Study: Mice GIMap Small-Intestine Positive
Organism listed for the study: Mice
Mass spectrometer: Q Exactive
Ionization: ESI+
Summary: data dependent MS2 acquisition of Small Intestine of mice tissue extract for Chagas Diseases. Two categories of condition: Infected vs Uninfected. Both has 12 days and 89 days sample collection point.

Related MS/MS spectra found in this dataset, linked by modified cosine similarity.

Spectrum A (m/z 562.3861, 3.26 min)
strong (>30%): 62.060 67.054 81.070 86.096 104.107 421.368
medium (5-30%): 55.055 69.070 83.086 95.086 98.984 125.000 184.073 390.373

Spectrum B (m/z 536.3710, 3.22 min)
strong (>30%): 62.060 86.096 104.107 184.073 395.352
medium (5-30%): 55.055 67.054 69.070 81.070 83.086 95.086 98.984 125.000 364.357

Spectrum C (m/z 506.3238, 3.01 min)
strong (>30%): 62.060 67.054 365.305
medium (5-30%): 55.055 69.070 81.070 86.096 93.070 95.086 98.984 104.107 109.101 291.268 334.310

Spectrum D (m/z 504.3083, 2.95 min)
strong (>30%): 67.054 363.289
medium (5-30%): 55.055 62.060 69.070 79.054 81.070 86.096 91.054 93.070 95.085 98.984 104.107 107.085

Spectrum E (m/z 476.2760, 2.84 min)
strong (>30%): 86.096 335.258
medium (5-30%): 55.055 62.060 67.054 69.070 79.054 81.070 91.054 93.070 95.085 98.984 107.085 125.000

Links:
D to C: +2.016, +H2
C to A: +56.062, +C4H8
C to B: +30.047, +C2H6
E to C: +30.048, +C2H6

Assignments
C: Fragments are those of a lysophosphatidylethanolamine. Mass fits LPE 20:2, C25H48NO7P, as [M+H]+.
D: Ion formula C25H47NO7P+; adduct and structure open. Likely class: Glycerophospholipids.
A: Ion formula C29H57NO7P+; adduct and structure open. Likely class: Glycerophospholipids.
B: Ion formula C27H55NO7P+; adduct and structure open. Likely class: Glycerophospholipids. (p = 1.00)
E: Level 3: LPE 18:3 | C23H42NO7P | [M+H]+.
